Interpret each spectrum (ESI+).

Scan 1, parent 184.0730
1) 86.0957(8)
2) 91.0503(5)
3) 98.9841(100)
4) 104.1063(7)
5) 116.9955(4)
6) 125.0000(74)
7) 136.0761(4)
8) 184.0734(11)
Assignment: [M+H]+ of C5H14NO4P. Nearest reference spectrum Phosphocholine, C[N+](C)(C)CCOP(=O)([O-])O; the fit is partial, so an isomer is as likely. Observed at 0.3 min.
Assigned peaks: 86.0957: C5H12N+ (loss of H3PO4) | 98.9841: H4O4P+ (loss of C5H11N) | 104.1063: C5H14NO+ (loss of HPO3) | 125.0000: C2H6O4P+ (loss of C3H9N) | 184.0734: precursor

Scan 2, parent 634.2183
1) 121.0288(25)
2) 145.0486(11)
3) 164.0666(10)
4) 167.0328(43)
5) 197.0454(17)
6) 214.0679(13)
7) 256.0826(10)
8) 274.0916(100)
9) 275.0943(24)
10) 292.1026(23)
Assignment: [M+H]+ of C23H39NO19: Glycan 3'-Sialyllactose, CC(=O)NC1C(O)CC(OC2C(O)C(CO)OC(OC3C(CO)OC(O)C(O)C3O)C2O)(C(=O)O)OC1C(O)C(O)CO, or an isomer much like it. (p = 0.97). Observed at 0.6 min.
Chance of each structure for C23H39NO19 [M+H]+: Glycan 3'-Sialyllactose, CC(=O)NC1C(O)CC(OC2C(O)C(CO)OC(OC3C(CO)OC(O)C(O)C3O)C2O)(C(=O)O)OC1C(O)C(O)CO 0.48 | 3'-Sialyllactose, CC(=O)NC1C(O)CC(OC2C(O)C(CO)OC(OC(C(O)CO)C(O)C(O)C=O)C2O)(C(=O)O)OC1C(O)C(O)CO 0.14 | Glycan 6'-Sialyllactose, CC(=O)NC1C(O)CC(OCC2OC(OC3C(CO)OC(O)C(O)C3O)C(O)C(O)C2O)(C(=O)O)OC1C(O)C(O)CO 0.12 | CC(=O)NC1C(O)CC(OCC2OC(OC(C(O)CO)C(O)C(O)C=O)C(O)C(O)C2O)(C(=O)O)OC1C(O)C(O)CO 0.10 | CC(=O)NC1C(O)CC(OC2C(O)C(CO)OC(OC3C(O)C(O)OC(CO)C3O)C2O)(C(=O)O)OC1C(O)C(O)CO 0.03 | something else 0.13
Assigned peaks: 121.0288: C7H5O2+ | 145.0486: C6H9O4+ | 167.0328: C8H7O4+ | 274.0916: C11H16NO7+ | 292.1026: C11H18NO8+

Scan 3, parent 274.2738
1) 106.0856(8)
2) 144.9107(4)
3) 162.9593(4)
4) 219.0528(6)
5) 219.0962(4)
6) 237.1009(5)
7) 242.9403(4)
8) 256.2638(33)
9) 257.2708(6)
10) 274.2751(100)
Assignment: Composition C16H36NO2+; not identified further. (p = 0.99). Observed at 5.3 min.
Chance of each structure for C16H32O2 [M+NH4]+: Palmitic acid, CCCCCCCCCCCCCCCC(=O)O 0.28 | something else 0.72
Assigned peaks: 106.0856: C4H12NO2+ (loss of C12H24) | 256.2638: C16H34NO+ (loss of H2O) | 274.2751: precursor

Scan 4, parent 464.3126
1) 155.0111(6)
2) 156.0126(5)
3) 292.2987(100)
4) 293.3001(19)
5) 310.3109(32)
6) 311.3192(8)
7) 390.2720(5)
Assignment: Likely formula C23H46NO6P ([M+H]+, ion C23H47NO6P+). Likely class: Glycerophospholipids. (p = 0.94). Observed at 6.8 min.
Chance of each structure for C23H46NO6P [M+H]+: CCCCCC=CCC=CCCCCCCCCNCCOP(=O)(O)OCC(O)CO (in silico) 0.14 | something else 0.86
Assigned peaks: 292.2987: C20H38N+ (loss of C3H9O6P) | 310.3109: C20H40NO+ (loss of C3H7O5P)

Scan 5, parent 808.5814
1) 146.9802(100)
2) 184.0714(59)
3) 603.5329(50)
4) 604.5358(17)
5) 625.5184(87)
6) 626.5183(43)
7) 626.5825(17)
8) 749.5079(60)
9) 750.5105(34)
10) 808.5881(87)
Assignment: Level 3: C44H84NO8P | [M+Na]+ | PC 36:2 or isomer. Sum composition; the individual chains are not resolved. Observed at 8.6 min.
Assigned peaks: 749.5079: C41H75NaO8P+ (loss of C3H9N) | 808.5881: precursor

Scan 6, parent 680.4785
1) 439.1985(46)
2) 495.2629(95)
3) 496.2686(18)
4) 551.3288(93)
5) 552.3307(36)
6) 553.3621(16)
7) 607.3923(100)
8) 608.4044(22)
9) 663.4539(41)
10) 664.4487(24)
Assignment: Composition C42H67NO4P+; not identified further. (p = 0.94). Observed at 11.2 min.
Assigned peaks: 495.2629: C30H40O4P+ (loss of C12H27N) | 551.3288: C34H48O4P+ (loss of C8H19N) | 607.3923: C38H56O4P+ (loss of C4H11N) | 663.4539: C42H64O4P+ (loss of NH3) | 664.4487: C41H63NO4P+ (loss of CH4)

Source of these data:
Organism: Homo sapiens
Acquired on: maXis
Extract: methanol-water (4:1)
Material: breast milk
Method: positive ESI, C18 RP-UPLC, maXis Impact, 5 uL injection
Clinical group: healthy
